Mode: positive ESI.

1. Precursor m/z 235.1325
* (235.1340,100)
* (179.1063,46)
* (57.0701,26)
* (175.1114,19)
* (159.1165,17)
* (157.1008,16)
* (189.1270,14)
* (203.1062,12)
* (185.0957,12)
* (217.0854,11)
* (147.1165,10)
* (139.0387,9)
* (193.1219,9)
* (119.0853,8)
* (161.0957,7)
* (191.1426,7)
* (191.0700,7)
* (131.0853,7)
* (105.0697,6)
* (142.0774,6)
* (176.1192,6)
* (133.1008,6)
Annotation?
Composition C14H19O3+; not identified further. Confidence 1.00. Retention 6.7 min.
Peaks: 57.0701 C4H9+ (loss of C10H10O3); 105.0697 C8H9+ (loss of C6H10O3); 119.0853 C9H11+ (loss of C5H8O3); 131.0853 C10H11+ (loss of C4H8O3); 133.1008 C10H13+ (loss of C4H6O3); 139.0387 C7H7O3+ (loss of C7H12); 142.0774 C11H10+•; 147.1165 C11H15+ (loss of C3H4O3); 157.1008 C12H13+ (loss of C2H6O3); 159.1165 C12H15+ (loss of C2H4O3); 161.0957 C11H13O+ (loss of C3H6O2); 175.1114 C12H15O+ (loss of C2H4O2); 176.1192 C12H16O+•; 179.1063 C11H15O2+ (loss of C3H4O); 185.0957 C13H13O+ (loss of CH6O2); 189.1270 C13H17O+ (loss of CH2O2); 191.0700 C11H11O3+ (loss of C3H8); 191.1426 C13H19O+ (loss of CO2); 193.1219 C12H17O2+ (loss of C2H2O); 203.1062 C13H15O2+ (loss of CH4O); 235.1340 C14H19O3+ precursor

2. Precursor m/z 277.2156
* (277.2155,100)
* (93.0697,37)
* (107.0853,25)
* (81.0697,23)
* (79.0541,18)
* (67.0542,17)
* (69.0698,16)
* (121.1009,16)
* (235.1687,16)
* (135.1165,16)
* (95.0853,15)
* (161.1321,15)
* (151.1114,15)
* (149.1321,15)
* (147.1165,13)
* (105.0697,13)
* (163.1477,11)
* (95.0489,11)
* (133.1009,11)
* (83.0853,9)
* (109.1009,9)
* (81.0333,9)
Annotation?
Composition C18H29O2+; not identified further. Confidence 1.00. Retention 6.9 min.
Peaks: 67.0542 C5H7+; 69.0698 C5H9+; 79.0541 C6H7+ (loss of C12H22O2); 81.0333 C5H5O+ (loss of C13H24O); 81.0697 C6H9+ (loss of C12H20O2); 83.0853 C6H11+ (loss of C12H18O2); 93.0697 C7H9+ (loss of C11H20O2); 95.0489 C6H7O+ (loss of C12H22O); 95.0853 C7H11+ (loss of C11H18O2); 105.0697 C8H9+ (loss of C10H20O2); 107.0853 C8H11+ (loss of C10H18O2); 109.1009 C8H13+ (loss of C10H16O2); 133.1009 C10H13+ (loss of C8H16O2); 135.1165 C10H15+ (loss of C8H14O2); 147.1165 C11H15+ (loss of C7H14O2); 149.1321 C11H17+ (loss of C7H12O2); 151.1114 C10H15O+ (loss of C8H14O); 161.1321 C12H17+ (loss of C6H12O2); 163.1477 C12H19+ (loss of C6H10O2); 235.1687 C15H23O2+ (loss of C3H6); 277.2155 C18H29O2+ precursor

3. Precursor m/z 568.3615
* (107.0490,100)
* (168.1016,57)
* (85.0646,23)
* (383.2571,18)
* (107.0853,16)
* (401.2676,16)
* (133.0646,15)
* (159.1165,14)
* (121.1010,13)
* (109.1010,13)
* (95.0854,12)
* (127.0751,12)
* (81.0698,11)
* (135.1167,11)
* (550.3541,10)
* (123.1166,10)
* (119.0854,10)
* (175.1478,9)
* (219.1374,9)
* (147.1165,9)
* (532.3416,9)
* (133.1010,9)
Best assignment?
Formula only (level 4): ion C34H50NO6+; adduct uncertain. Retention 6.5 min.
Peaks: 81.0698 C6H9+; 85.0646 C5H9O+; 95.0854 C7H11+; 107.0490 C7H7O+; 107.0853 C8H11+; 109.1010 C8H13+; 119.0854 C9H11+; 123.1166 C9H15+; 127.0751 C7H11O2+; 133.0646 C9H9O+; 133.1010 C10H13+; 135.1167 C10H15+; 147.1165 C11H15+; 159.1165 C12H15+; 168.1016 C9H14NO2+; 175.1478 C13H19+; 219.1374 C14H19O2+; 383.2571 C25H35O3+ (loss of C9H15NO3); 401.2676 C25H37O4+ (loss of C9H13NO2); 532.3416 C34H46NO4+ (loss of 2 H2O)

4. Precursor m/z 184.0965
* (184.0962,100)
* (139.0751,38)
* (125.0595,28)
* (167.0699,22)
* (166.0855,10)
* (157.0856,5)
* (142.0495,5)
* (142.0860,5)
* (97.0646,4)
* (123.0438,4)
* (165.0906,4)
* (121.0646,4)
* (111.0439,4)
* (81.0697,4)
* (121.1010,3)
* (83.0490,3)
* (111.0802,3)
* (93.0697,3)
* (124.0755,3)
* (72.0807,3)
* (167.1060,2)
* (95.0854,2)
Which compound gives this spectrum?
Ion C9H14NO3+, likely [M+H]+ of C9H13NO3; structure open. Confidence 0.93. Retention 6.9 min.
Peaks: 72.0807 C4H10N+ (loss of C5H4O3); 81.0697 C6H9+ (loss of C3H5NO3); 83.0490 C5H7O+ (loss of C4H7NO2); 93.0697 C7H9+ (loss of C2H5NO3); 95.0854 C7H11+ (loss of C2H3NO3); 97.0646 C6H9O+ (loss of C3H5NO2); 111.0439 C6H7O2+ (loss of C3H7NO); 111.0802 C7H11O+ (loss of C2H3NO2); 121.0646 C8H9O+ (loss of CH5NO2); 123.0438 C7H7O2+ (loss of C2H7NO); 124.0755 C7H10NO+ (loss of C2H4O2); 125.0595 C7H9O2+ (loss of C2H5NO); 139.0751 C8H11O2+ (loss of CH3NO); 142.0495 C6H8NO3+ (loss of C3H6); 142.0860 C7H12NO2+ (loss of C2H2O); 157.0856 C8H13O3+ (loss of HCN); 166.0855 C9H12NO2+ (loss of H2O); 167.0699 C9H11O3+ (loss of NH3); 184.0962 C9H14NO3+ precursor
Ranked candidates for C9H13NO3 [M+H]+: 3-Aipta, CC(=O)C1=C(O)C(C(C)C)NC1=O: 20%; other: 80%

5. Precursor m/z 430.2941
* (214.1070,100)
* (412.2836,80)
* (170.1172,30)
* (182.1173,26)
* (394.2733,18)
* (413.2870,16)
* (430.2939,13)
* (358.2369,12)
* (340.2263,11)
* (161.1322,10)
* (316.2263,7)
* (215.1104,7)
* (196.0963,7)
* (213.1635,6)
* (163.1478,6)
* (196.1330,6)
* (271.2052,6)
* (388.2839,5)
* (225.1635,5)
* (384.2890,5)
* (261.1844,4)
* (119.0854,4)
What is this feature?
[M+H]+ of C26H39NO4; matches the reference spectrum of CCC(C)c1c(O)c(C(=O)C2C3C(C)CC(C)CC3C=CC2C2(C)OC2C)c(O)n1C. Retention 7.0 min.
Peaks: 119.0854 C9H11+; 161.1322 C12H17+; 163.1478 C12H19+; 170.1172 C9H16NO2+; 182.1173 C10H16NO2+; 196.0963 C10H14NO3+; 196.1330 C11H18NO2+; 213.1635 C16H21+; 214.1070 C10H16NO4+; 225.1635 C17H21+; 261.1844 C17H25O2+ (loss of C9H15NO2); 316.2263 C20H30NO2+ (loss of C6H10O2); 340.2263 C22H30NO2+ (loss of C4H10O2); 358.2369 C22H32NO3+ (loss of C4H8O); 384.2890 C25H38NO2+ (loss of CH2O2); 388.2839 C24H38NO3+ (loss of C2H2O); 394.2733 C26H36NO2+ (loss of 2 H2O); 412.2836 C26H38NO3+ (loss of H2O); 430.2939 C26H40NO4+ precursor

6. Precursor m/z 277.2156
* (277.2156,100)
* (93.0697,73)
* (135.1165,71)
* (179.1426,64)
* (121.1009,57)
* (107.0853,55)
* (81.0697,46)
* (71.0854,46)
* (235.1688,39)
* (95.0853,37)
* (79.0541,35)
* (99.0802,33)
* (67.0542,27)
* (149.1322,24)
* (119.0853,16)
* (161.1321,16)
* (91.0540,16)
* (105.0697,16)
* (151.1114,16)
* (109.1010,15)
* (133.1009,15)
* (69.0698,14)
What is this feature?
Composition C18H29O2+; not identified further. May be an in-source fragment. Confidence 1.00. Retention 6.7 min.
Peaks: 67.0542 C5H7+; 69.0698 C5H9+; 71.0854 C5H11+; 79.0541 C6H7+ (loss of C12H22O2); 81.0697 C6H9+ (loss of C12H20O2); 91.0540 C7H7+ (loss of C11H22O2); 93.0697 C7H9+ (loss of C11H20O2); 95.0853 C7H11+ (loss of C11H18O2); 99.0802 C6H11O+ (loss of C12H18O); 105.0697 C8H9+ (loss of C10H20O2); 107.0853 C8H11+ (loss of C10H18O2); 109.1010 C8H13+ (loss of C10H16O2); 119.0853 C9H11+ (loss of C9H18O2); 133.1009 C10H13+ (loss of C8H16O2); 135.1165 C10H15+ (loss of C8H14O2); 149.1322 C11H17+ (loss of C7H12O2); 151.1114 C10H15O+ (loss of C8H14O); 161.1321 C12H17+ (loss of C6H12O2); 179.1426 C12H19O+ (loss of C6H10O); 235.1688 C15H23O2+ (loss of C3H6); 277.2156 C18H29O2+ precursor

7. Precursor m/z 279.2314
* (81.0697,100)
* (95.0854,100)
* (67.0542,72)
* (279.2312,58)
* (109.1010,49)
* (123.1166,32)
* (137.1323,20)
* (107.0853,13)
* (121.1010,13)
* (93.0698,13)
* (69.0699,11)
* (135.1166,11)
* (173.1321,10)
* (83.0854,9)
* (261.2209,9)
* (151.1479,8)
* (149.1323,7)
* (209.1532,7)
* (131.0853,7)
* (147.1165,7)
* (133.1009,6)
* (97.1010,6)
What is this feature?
Composition C18H31O2+; not identified further. Likely class: Fatty Acyls. Confidence 1.00. Retention 6.5 min.
Peaks: 67.0542 C5H7+; 69.0699 C5H9+; 81.0697 C6H9+ (loss of C12H22O2); 83.0854 C6H11+ (loss of C12H20O2); 93.0698 C7H9+ (loss of C11H22O2); 95.0854 C7H11+ (loss of C11H20O2); 97.1010 C7H13+ (loss of C11H18O2); 107.0853 C8H11+ (loss of C10H20O2); 109.1010 C8H13+ (loss of C10H18O2); 123.1166 C9H15+ (loss of C9H16O2); 131.0853 C10H11+ (loss of C8H20O2); 133.1009 C10H13+ (loss of C8H18O2); 135.1166 C10H15+ (loss of C8H16O2); 137.1323 C10H17+ (loss of C8H14O2); 147.1165 C11H15+ (loss of C7H16O2); 149.1323 C11H17+ (loss of C7H14O2); 151.1479 C11H19+ (loss of C7H12O2); 209.1532 C13H21O2+ (loss of C5H10); 261.2209 C18H29O+ (loss of H2O); 279.2312 C18H31O2+ precursor

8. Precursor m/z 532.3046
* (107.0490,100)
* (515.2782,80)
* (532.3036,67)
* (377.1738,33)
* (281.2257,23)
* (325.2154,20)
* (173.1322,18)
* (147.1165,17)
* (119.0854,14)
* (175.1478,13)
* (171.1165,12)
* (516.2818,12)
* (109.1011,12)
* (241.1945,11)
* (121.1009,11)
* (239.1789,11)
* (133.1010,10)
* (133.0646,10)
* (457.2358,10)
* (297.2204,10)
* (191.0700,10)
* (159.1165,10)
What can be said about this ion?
Composition C33H42NO5+; not identified further. Confidence 0.98. Retention 6.8 min.
Peaks: 107.0490 C7H7O+; 109.1011 C8H13+; 119.0854 C9H11+; 133.0646 C9H9O+; 133.1010 C10H13+; 147.1165 C11H15+; 159.1165 C12H15+; 171.1165 C13H15+; 173.1322 C13H17+; 175.1478 C13H19+; 191.0700 C11H11O3+; 239.1789 C18H23+; 241.1945 C18H25+; 281.2257 C21H29+; 297.2204 C21H29O+; 325.2154 C22H29O2+; 377.1738 C24H25O4+ (loss of C9H17NO); 457.2358 C30H33O4+ (loss of C3H9NO); 515.2782 C33H39O5+ (loss of NH3); 532.3036 C33H42NO5+ precursor

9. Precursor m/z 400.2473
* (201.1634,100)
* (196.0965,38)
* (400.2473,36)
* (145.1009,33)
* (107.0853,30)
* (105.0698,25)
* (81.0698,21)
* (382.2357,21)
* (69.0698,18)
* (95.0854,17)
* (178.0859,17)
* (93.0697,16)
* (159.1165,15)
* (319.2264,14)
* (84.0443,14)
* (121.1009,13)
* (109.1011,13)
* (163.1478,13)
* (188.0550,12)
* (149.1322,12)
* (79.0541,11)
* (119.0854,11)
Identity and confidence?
C24H33NO4, [M+H]+: Altersetin or an isomer (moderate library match). CC1(C(O)=C2C(=O)C(C(C)O)N=C2O)C(C=CC=CC)C=CC2CC(C)CCC21 Could also be CC=CC=CC1C=CC2CC(C)CCC2C1(C)C(=O)c1c(O)[nH]c(C(C)O)c1O. Retention 7.0 min.
Peaks: 79.0541 C6H7+; 81.0698 C6H9+; 84.0443 C4H6NO+; 93.0697 C7H9+; 95.0854 C7H11+; 105.0698 C8H9+; 107.0853 C8H11+; 109.1011 C8H13+; 119.0854 C9H11+; 145.1009 C11H13+; 159.1165 C12H15+; 163.1478 C12H19+; 178.0859 C10H12NO2+; 196.0965 C10H14NO3+; 201.1634 C15H21+ (loss of C9H13NO4); 382.2357 C24H32NO3+ (loss of H2O); 400.2473 C24H34NO4+ precursor

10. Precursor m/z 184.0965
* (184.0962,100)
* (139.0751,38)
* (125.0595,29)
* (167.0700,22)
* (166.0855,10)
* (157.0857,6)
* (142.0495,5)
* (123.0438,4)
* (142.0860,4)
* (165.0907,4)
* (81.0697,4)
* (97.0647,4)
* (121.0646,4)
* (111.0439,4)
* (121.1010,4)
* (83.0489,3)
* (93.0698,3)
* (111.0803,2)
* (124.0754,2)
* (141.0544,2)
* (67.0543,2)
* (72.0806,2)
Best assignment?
Ion C9H14NO3+, likely [M+H]+ of C9H13NO3; structure open. Confidence 0.91. Retention 6.5 min.
Peaks: 67.0543 C5H7+ (loss of C4H7NO3); 72.0806 C4H10N+ (loss of C5H4O3); 81.0697 C6H9+ (loss of C3H5NO3); 83.0489 C5H7O+ (loss of C4H7NO2); 93.0698 C7H9+ (loss of C2H5NO3); 97.0647 C6H9O+ (loss of C3H5NO2); 111.0439 C6H7O2+ (loss of C3H7NO); 111.0803 C7H11O+ (loss of C2H3NO2); 121.0646 C8H9O+ (loss of CH5NO2); 123.0438 C7H7O2+ (loss of C2H7NO); 124.0754 C7H10NO+ (loss of C2H4O2); 125.0595 C7H9O2+ (loss of C2H5NO); 139.0751 C8H11O2+ (loss of CH3NO); 141.0544 C7H9O3+ (loss of C2H5N); 142.0495 C6H8NO3+ (loss of C3H6); 142.0860 C7H12NO2+ (loss of C2H2O); 157.0857 C8H13O3+ (loss of HCN); 166.0855 C9H12NO2+ (loss of H2O); 167.0700 C9H11O3+ (loss of NH3); 184.0962 C9H14NO3+ precursor
Ranked candidates for C9H13NO3 [M+H]+: 3-Aipta, CC(=O)C1=C(O)C(C(C)C)NC1=O: 15%; other: 85%

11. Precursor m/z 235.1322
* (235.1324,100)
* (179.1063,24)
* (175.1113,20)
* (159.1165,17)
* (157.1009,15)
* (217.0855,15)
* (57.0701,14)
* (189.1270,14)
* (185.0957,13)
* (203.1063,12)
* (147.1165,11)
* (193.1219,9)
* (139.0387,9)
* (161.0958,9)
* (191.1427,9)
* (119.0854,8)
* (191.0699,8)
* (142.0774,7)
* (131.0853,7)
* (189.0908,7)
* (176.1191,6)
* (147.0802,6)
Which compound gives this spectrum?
Composition C14H19O3+; not identified further. Confidence 1.00. Retention 6.9 min.
Peaks: 57.0701 C4H9+ (loss of C10H10O3); 119.0854 C9H11+ (loss of C5H8O3); 131.0853 C10H11+ (loss of C4H8O3); 139.0387 C7H7O3+ (loss of C7H12); 142.0774 C11H10+•; 147.0802 C10H11O+ (loss of C4H8O2); 147.1165 C11H15+ (loss of C3H4O3); 157.1009 C12H13+ (loss of C2H6O3); 159.1165 C12H15+ (loss of C2H4O3); 161.0958 C11H13O+ (loss of C3H6O2); 175.1113 C12H15O+ (loss of C2H4O2); 176.1191 C12H16O+•; 179.1063 C11H15O2+ (loss of C3H4O); 185.0957 C13H13O+ (loss of CH6O2); 189.0908 C12H13O2+ (loss of C2H6O); 189.1270 C13H17O+ (loss of CH2O2); 191.0699 C11H11O3+ (loss of C3H8); 191.1427 C13H19O+ (loss of CO2); 193.1219 C12H17O2+ (loss of C2H2O); 203.1063 C13H15O2+ (loss of CH4O); 235.1324 C14H19O3+ precursor

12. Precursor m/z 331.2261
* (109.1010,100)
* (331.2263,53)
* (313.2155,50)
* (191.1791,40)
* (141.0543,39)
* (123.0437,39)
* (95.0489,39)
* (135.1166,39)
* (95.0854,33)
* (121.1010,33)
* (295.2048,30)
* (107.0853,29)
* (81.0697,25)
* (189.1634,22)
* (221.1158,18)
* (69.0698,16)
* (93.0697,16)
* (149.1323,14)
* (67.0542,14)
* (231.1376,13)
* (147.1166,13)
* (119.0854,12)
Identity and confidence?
Ion C21H31O3+, likely [M+H]+ of C21H30O3; structure open. Likely class: Prenol lipids. Confidence 0.89. Retention 6.8 min.
Peaks: 67.0542 C5H7+; 69.0698 C5H9+; 81.0697 C6H9+; 93.0697 C7H9+; 95.0489 C6H7O+; 95.0854 C7H11+; 107.0853 C8H11+; 109.1010 C8H13+; 119.0854 C9H11+; 123.0437 C7H7O2+; 135.1166 C10H15+ (loss of C11H16O3); 141.0543 C7H9O3+ (loss of C14H22); 147.1166 C11H15+ (loss of C10H16O3); 149.1323 C11H17+ (loss of C10H14O3); 189.1634 C14H21+ (loss of C7H10O3); 191.1791 C14H23+ (loss of C7H8O3); 231.1376 C15H19O2+ (loss of C6H12O); 295.2048 C21H27O+ (loss of 2 H2O); 313.2155 C21H29O2+ (loss of H2O); 331.2263 C21H31O3+ precursor

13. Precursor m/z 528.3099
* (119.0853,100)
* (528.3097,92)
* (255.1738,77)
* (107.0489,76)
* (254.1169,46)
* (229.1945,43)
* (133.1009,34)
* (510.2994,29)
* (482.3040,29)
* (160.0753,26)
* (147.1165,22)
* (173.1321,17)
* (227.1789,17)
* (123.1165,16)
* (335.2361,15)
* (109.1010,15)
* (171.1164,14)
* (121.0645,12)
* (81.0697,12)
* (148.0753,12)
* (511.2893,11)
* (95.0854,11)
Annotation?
Composition C34H42NO4+; not identified further. Confidence 0.99. Retention 7.0 min.
Peaks: 81.0697 C6H9+; 95.0854 C7H11+; 107.0489 C7H7O+; 109.1010 C8H13+; 119.0853 C9H11+; 121.0645 C8H9O+; 123.1165 C9H15+; 133.1009 C10H13+; 147.1165 C11H15+; 148.0753 C9H10NO+; 160.0753 C10H10NO+; 171.1164 C13H15+; 173.1321 C13H17+; 227.1789 C17H23+; 229.1945 C17H25+; 254.1169 C16H16NO2+; 255.1738 C18H23O+; 335.2361 C24H31O+ (loss of C10H11NO3); 482.3040 C33H40NO2+ (loss of CH2O2); 510.2994 C34H40NO3+ (loss of H2O); 528.3097 C34H42NO4+ precursor
Ranked candidates for C34H41NO4 [M+H]+: CC1=CC2(C)C3C(=O)C45C(=O)NC(O)(Cc6ccc(cc6)OC6C7C(C)CC(C)CC7C1C63)C4CC=C(C)C25: 8%; Phomapyrrolidone B, CC1=CC2(C)C(=C(C)C3C4CC(C)CC(C)C4C4Oc5ccc(cc5)CC5C(O)=NC(=O)C5C(=O)C2C43)C1C: 6%; CC1=CC2(C)C(=C(C)C3C4CC(C)CC(C)C4C4Oc5ccc(cc5)CC5(O)C=C(C(=O)C2C43)C(O)=N5)C1C: 5%; other: 81%

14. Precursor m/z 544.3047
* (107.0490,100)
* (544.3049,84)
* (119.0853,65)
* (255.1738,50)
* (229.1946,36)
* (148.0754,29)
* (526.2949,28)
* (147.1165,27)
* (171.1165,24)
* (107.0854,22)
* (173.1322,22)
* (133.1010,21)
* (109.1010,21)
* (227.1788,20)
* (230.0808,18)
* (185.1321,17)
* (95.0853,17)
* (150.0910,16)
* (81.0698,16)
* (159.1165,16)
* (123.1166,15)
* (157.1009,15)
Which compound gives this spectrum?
Composition C34H42NO5+; not identified further. Confidence 0.98. Retention 6.6 min.
Peaks: 81.0698 C6H9+; 95.0853 C7H11+; 107.0490 C7H7O+; 107.0854 C8H11+; 109.1010 C8H13+; 119.0853 C9H11+; 123.1166 C9H15+; 133.1010 C10H13+; 147.1165 C11H15+; 148.0754 C9H10NO+; 150.0910 C9H12NO+; 157.1009 C12H13+; 159.1165 C12H15+; 171.1165 C13H15+; 173.1322 C13H17+; 185.1321 C14H17+; 227.1788 C17H23+; 229.1946 C17H25+; 230.0808 C13H12NO3+; 255.1738 C18H23O+; 526.2949 C34H40NO4+ (loss of H2O); 544.3049 C34H42NO5+ precursor

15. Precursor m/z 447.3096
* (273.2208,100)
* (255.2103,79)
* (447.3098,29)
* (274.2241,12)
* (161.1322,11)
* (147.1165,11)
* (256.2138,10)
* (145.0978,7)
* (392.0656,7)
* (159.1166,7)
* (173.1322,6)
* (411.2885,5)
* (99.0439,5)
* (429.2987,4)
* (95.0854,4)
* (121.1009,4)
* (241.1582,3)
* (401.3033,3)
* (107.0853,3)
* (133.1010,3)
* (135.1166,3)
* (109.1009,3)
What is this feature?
Composition C27H43O5+; not identified further. Confidence 1.00. Retention 6.8 min.
Peaks: 99.0439 C5H7O2+; 147.1165 C11H15+; 159.1166 C12H15+; 161.1322 C12H17+; 173.1322 C13H17+; 255.2103 C19H27+ (loss of C8H16O5); 273.2208 C19H29O+ (loss of C8H14O4); 411.2885 C27H39O3+ (loss of 2 H2O); 447.3098 C27H43O5+ precursor

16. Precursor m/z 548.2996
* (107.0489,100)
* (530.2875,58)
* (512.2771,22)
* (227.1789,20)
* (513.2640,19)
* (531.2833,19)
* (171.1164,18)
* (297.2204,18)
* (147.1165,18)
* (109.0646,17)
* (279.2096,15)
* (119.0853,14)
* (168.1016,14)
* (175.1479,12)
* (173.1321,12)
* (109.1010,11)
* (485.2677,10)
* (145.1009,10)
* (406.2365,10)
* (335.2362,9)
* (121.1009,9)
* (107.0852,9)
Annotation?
Composition C33H42NO6+; not identified further. Confidence 0.98. Retention 6.7 min.
Peaks: 107.0489 C7H7O+; 107.0852 C8H11+; 109.0646 C7H9O+; 109.1010 C8H13+; 119.0853 C9H11+; 145.1009 C11H13+; 147.1165 C11H15+; 168.1016 C9H14NO2+; 171.1164 C13H15+; 173.1321 C13H17+; 175.1479 C13H19+; 227.1789 C17H23+; 279.2096 C21H27+; 297.2204 C21H29O+; 335.2362 C24H31O+; 406.2365 C26H32NO3+ (loss of C7H10O3); 485.2677 C32H37O4+ (loss of CH5NO2); 512.2771 C33H38NO4+ (loss of 2 H2O); 513.2640 C33H37O5+ (loss of H2O + NH3); 530.2875 C33H40NO5+ (loss of H2O)

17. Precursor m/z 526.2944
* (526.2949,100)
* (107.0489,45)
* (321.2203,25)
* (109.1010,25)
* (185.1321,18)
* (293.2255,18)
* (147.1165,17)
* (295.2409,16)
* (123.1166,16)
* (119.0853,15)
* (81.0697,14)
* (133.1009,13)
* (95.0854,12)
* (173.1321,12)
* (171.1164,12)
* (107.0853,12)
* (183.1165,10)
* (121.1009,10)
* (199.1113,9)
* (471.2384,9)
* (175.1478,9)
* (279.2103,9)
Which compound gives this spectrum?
Composition C34H40NO4+; not identified further. Another ion of the same compound would help confirm this. Confidence 0.90. Retention 6.5 min.
Peaks: 81.0697 C6H9+; 95.0854 C7H11+; 107.0489 C7H7O+; 107.0853 C8H11+; 109.1010 C8H13+; 119.0853 C9H11+; 123.1166 C9H15+; 133.1009 C10H13+; 147.1165 C11H15+; 171.1164 C13H15+; 173.1321 C13H17+; 175.1478 C13H19+; 183.1165 C14H15+; 185.1321 C14H17+; 199.1113 C14H15O+; 279.2103 C21H27+; 293.2255 C22H29+; 295.2409 C22H31+; 321.2203 C23H29O+; 471.2384 C30H33NO4+•; 526.2949 C34H40NO4+ precursor

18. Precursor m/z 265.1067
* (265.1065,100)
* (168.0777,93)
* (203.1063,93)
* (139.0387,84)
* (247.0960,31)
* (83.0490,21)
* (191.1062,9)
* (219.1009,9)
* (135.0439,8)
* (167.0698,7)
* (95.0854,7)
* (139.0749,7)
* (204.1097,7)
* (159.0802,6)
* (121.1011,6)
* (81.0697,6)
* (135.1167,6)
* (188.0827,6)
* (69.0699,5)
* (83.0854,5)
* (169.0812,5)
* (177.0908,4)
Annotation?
Composition C14H17O5+; not identified further. Confidence 1.00. Retention 6.5 min.
Peaks: 69.0699 C5H9+ (loss of C9H8O5); 81.0697 C6H9+ (loss of C8H8O5); 83.0490 C5H7O+ (loss of C9H10O4); 83.0854 C6H11+ (loss of C8H6O5); 95.0854 C7H11+ (loss of C7H6O5); 135.0439 C8H7O2+ (loss of C6H10O3); 135.1167 C10H15+ (loss of C4H2O5); 139.0387 C7H7O3+ (loss of C7H10O2); 139.0749 C8H11O2+ (loss of C6H6O3); 159.0802 C11H11O+ (loss of C3H6O4); 167.0698 C9H11O3+ (loss of C5H6O2); 168.0777 C9H12O3+•; 177.0908 C11H13O2+ (loss of C3H4O3); 191.1062 C12H15O2+ (loss of C2H2O3); 203.1063 C13H15O2+ (loss of CH2O3); 219.1009 C13H15O3+ (loss of CH2O2); 247.0960 C14H15O4+ (loss of H2O); 265.1065 C14H17O5+ precursor

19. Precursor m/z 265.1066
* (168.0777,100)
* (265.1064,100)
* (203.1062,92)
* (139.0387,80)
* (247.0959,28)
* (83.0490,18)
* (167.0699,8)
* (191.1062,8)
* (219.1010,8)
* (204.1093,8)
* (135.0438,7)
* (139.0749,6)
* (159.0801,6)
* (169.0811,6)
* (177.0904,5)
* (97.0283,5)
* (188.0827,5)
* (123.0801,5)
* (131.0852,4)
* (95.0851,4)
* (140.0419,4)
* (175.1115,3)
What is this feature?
Composition C14H17O5+; not identified further. Confidence 1.00. Retention 6.9 min.
Peaks: 83.0490 C5H7O+ (loss of C9H10O4); 97.0283 C5H5O2+ (loss of C9H12O3); 123.0801 C8H11O+ (loss of C6H6O4); 135.0438 C8H7O2+ (loss of C6H10O3); 139.0387 C7H7O3+ (loss of C7H10O2); 139.0749 C8H11O2+ (loss of C6H6O3); 159.0801 C11H11O+ (loss of C3H6O4); 167.0699 C9H11O3+ (loss of C5H6O2); 168.0777 C9H12O3+•; 177.0904 C11H13O2+ (loss of C3H4O3); 191.1062 C12H15O2+ (loss of C2H2O3); 203.1062 C13H15O2+ (loss of CH2O3); 219.1010 C13H15O3+ (loss of CH2O2); 247.0959 C14H15O4+ (loss of H2O); 265.1064 C14H17O5+ precursor

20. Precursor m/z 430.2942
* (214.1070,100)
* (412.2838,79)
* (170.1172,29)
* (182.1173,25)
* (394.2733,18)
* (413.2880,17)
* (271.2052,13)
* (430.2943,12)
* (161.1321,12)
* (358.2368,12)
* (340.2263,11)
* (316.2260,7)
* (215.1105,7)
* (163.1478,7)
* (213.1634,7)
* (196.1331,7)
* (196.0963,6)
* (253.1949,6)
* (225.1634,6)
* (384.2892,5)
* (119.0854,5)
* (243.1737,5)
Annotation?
[M+H]+ of C26H39NO4; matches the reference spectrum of CCC(C)c1c(O)c(C(=O)C2C3C(C)CC(C)CC3C=CC2C2(C)OC2C)c(O)n1C. Retention 6.6 min.
Peaks: 119.0854 C9H11+; 161.1321 C12H17+; 163.1478 C12H19+; 170.1172 C9H16NO2+; 182.1173 C10H16NO2+; 196.0963 C10H14NO3+; 196.1331 C11H18NO2+; 213.1634 C16H21+; 214.1070 C10H16NO4+; 225.1634 C17H21+; 243.1737 C17H23O+ (loss of C9H17NO3); 316.2260 C20H30NO2+ (loss of C6H10O2); 340.2263 C22H30NO2+ (loss of C4H10O2); 358.2368 C22H32NO3+ (loss of C4H8O); 384.2892 C25H38NO2+ (loss of CH2O2); 394.2733 C26H36NO2+ (loss of 2 H2O); 412.2838 C26H38NO3+ (loss of H2O); 430.2943 C26H40NO4+ precursor

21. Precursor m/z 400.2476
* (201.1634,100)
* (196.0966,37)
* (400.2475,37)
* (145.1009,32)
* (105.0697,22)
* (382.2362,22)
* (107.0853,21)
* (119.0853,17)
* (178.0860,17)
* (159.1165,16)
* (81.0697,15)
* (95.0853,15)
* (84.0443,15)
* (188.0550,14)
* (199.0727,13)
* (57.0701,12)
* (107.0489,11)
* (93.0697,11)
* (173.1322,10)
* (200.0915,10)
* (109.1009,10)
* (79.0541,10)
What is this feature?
Level 3: C24H33NO4 | [M+H]+ | Altersetin or isomer | CC=CC=CC1C=CC2CC(C)CCC2C1(C)C(O)=C1C(=O)C(C(C)O)N=C1O The isomer CC=CC=CC1C=CC2CC(C)CCC2C1(C)C(=O)c1c(O)[nH]c(C(C)O)c1O fits about as well. Retention 6.8 min.
Peaks: 79.0541 C6H7+; 81.0697 C6H9+; 84.0443 C4H6NO+; 93.0697 C7H9+; 95.0853 C7H11+; 105.0697 C8H9+; 107.0853 C8H11+; 109.1009 C8H13+; 119.0853 C9H11+; 145.1009 C11H13+; 159.1165 C12H15+; 173.1322 C13H17+; 178.0860 C10H12NO2+; 196.0966 C10H14NO3+; 201.1634 C15H21+ (loss of C9H13NO4); 382.2362 C24H32NO3+ (loss of H2O); 400.2475 C24H34NO4+ precursor

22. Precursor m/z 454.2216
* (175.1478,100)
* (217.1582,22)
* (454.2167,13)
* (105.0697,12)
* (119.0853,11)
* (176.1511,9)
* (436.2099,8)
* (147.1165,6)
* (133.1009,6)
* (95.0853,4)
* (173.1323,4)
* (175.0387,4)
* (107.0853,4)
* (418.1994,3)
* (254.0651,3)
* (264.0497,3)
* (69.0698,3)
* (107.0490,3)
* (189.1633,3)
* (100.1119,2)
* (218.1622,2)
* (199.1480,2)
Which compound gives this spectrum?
Composition C26H32NO6+; not identified further. Confidence 0.96. Retention 6.8 min.
Peaks: 105.0697 C8H9+; 119.0853 C9H11+; 133.1009 C10H13+; 147.1165 C11H15+; 175.1478 C13H19+; 217.1582 C15H21O+; 436.2099 C26H30NO5+ (loss of H2O); 454.2167 C26H32NO6+ precursor

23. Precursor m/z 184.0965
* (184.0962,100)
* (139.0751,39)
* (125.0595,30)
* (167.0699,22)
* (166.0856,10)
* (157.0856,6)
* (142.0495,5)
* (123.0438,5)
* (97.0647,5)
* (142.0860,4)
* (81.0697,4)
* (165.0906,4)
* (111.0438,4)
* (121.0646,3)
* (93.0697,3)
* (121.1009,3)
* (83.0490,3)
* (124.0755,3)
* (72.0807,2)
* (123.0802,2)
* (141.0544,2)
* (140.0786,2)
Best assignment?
Ion C9H14NO3+, likely [M+H]+ of C9H13NO3; structure open. Confidence 0.91. Retention 6.7 min.
Peaks: 72.0807 C4H10N+ (loss of C5H4O3); 81.0697 C6H9+ (loss of C3H5NO3); 83.0490 C5H7O+ (loss of C4H7NO2); 93.0697 C7H9+ (loss of C2H5NO3); 97.0647 C6H9O+ (loss of C3H5NO2); 111.0438 C6H7O2+ (loss of C3H7NO); 121.0646 C8H9O+ (loss of CH5NO2); 123.0438 C7H7O2+ (loss of C2H7NO); 123.0802 C8H11O+ (loss of CH3NO2); 124.0755 C7H10NO+ (loss of C2H4O2); 125.0595 C7H9O2+ (loss of C2H5NO); 139.0751 C8H11O2+ (loss of CH3NO); 141.0544 C7H9O3+ (loss of C2H5N); 142.0495 C6H8NO3+ (loss of C3H6); 142.0860 C7H12NO2+ (loss of C2H2O); 157.0856 C8H13O3+ (loss of HCN); 166.0856 C9H12NO2+ (loss of H2O); 167.0699 C9H11O3+ (loss of NH3); 184.0962 C9H14NO3+ precursor
Ranked candidates for C9H13NO3 [M+H]+: 3-Aipta, CC(=O)C1=C(O)C(C(C)C)NC1=O: 15%; other: 85%

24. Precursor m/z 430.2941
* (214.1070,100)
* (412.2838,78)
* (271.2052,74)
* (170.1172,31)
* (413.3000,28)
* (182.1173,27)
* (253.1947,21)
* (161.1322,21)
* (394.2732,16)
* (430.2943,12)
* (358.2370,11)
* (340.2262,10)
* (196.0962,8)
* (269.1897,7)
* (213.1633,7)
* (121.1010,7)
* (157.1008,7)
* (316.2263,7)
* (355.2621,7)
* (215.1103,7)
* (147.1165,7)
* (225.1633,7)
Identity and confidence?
[M+H]+ of C26H39NO4; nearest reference CC1CC(C)CC2C=CC(C3(C)OC3C)C(C(=O)c3c(O)c(C(C)CC)n(C)c3O)C12, or a close isomer. Retention 6.8 min.
Peaks: 147.1165 C11H15+; 161.1322 C12H17+; 170.1172 C9H16NO2+; 182.1173 C10H16NO2+; 196.0962 C10H14NO3+; 213.1633 C16H21+; 214.1070 C10H16NO4+; 225.1633 C17H21+; 316.2263 C20H30NO2+ (loss of C6H10O2); 340.2262 C22H30NO2+ (loss of C4H10O2); 358.2370 C22H32NO3+ (loss of C4H8O); 394.2732 C26H36NO2+ (loss of 2 H2O); 412.2838 C26H38NO3+ (loss of H2O); 430.2943 C26H40NO4+ precursor

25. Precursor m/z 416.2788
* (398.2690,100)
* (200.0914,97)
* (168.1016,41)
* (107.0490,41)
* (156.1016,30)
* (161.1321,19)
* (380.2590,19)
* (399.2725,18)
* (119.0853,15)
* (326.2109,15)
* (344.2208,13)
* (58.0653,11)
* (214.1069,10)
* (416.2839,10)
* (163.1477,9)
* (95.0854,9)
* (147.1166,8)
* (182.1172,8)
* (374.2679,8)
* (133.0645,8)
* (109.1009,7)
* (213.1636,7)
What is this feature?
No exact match. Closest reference: a known compound, CCC(C)c1c(O)c(C(=O)C2C3C(C)CC(C)CC3C=CC2C2(C)OC2C)c(O)n1C ([M+H]+ 430.2952), shifted by -14.0157 (-CH2). Likely C25H37NO4, observed as [M+H]+. Suggests one CH2 fewer (demethylated form or lower homolog). The scaffold is a hypothesis. Retention 7.0 min.
Peaks: 95.0854 C7H11+; 109.1009 C8H13+; 119.0853 C9H11+; 147.1166 C11H15+; 156.1016 C8H14NO2+; 161.1321 C12H17+; 163.1477 C12H19+; 168.1016 C9H14NO2+; 182.1172 C10H16NO2+; 200.0914 C9H14NO4+; 213.1636 C16H21+; 214.1069 C10H16NO4+; 326.2109 C21H28NO2+ (loss of C4H10O2); 344.2208 C21H30NO3+ (loss of C4H8O); 374.2679 C23H36NO3+ (loss of C2H2O); 380.2590 C25H34NO2+ (loss of 2 H2O); 398.2690 C25H36NO3+ (loss of H2O)

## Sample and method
Organism: Alternaria
Acquired on: Q Exactive
Method: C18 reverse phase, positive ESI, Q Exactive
Material: fungal culture extract
Time: 3 weeks
Extract: ethyl acetate
Data set: Chemical and Genetic Fungal Diversity
Keywords: LCMS, ALTERNARIA
